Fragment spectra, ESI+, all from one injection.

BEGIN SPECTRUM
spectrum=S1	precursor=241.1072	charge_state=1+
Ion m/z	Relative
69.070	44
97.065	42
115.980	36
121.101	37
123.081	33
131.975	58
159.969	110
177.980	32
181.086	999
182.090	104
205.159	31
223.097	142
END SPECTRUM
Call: C12H17O5+; most likely C12H16O5 as [M+H]+. No structure assigned. Elutes at 3.9 min.
Ranked candidates for C12H16O5 [M+H]+: CMPF, CCCc1oc(CCC(=O)O)c(C(=O)O)c1C 25%; 3,4-dimethyl-5-carboxyethyl-2-furanpropanoic acid, Cc1c(CCC(=O)O)oc(CCC(=O)O)c1C 4%; something else 71%
Annotated peaks: 223.097 = C12H15O4+ (loss of H2O); 181.086 = C10H13O3+ (loss of C2H4O2); 97.065 = C6H9O+; 69.070 = C5H9+

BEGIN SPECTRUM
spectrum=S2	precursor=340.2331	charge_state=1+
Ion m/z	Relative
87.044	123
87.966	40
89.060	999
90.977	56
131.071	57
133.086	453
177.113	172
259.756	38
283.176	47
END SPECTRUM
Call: C15H34NO7+; most likely C15H30O7 as [M+NH4]+. No structure assigned. Elutes at 3.1 min.
Ranked candidates for C15H30O7 [M+NH4]+: C=C(C)OCCOCCOCCOCCOCCOCCO 17%; CC=COCCOCCOCCOCCOCCOCCO 9%; CC1(C)OCCOCCOCCOCCOCCOCCO1 (in silico) 5%; something else 69%
Annotated peaks: 283.176 = C12H27O7+ (loss of C3H7N); 177.113 = C8H17O4+; 133.086 = C6H13O3+; 131.071 = C6H11O3+; 89.060 = C4H9O2+; 87.044 = C4H7O2+

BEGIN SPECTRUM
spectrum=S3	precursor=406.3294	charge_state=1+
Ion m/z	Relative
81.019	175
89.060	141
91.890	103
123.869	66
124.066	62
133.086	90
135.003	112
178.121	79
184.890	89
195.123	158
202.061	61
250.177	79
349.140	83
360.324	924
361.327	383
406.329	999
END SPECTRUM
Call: C23H45NNaO3+; most likely C23H45NO3 as [M+Na]+. No structure assigned. Another ion of the same compound would help confirm this. Elutes at 7.0 min.
Annotated peaks: 406.329 = C23H45NNaO3+ precursor; 360.324 = C22H43NNaO+ (loss of CH2O2); 250.177 = C13H25NNaO2+; 178.121 = C9H17NNaO+

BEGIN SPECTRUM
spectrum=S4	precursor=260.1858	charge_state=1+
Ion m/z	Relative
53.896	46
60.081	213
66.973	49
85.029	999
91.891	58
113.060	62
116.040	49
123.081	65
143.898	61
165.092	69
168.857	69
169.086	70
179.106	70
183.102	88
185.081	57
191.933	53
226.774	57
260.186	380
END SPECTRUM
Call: The ion is C13H26NO4+. Elutes at 2.7 min.
Annotated peaks: 260.186 = C13H26NO4+ precursor; 183.102 = C10H15O3+ (loss of C3H11NO); 179.106 = C11H15O2+ (loss of C2H11NO2); 165.092 = C10H13O2+ (loss of C3H13NO2); 123.081 = C8H11O+; 113.060 = C6H9O2+; 85.029 = C4H5O2+; 60.081 = C3H10N+
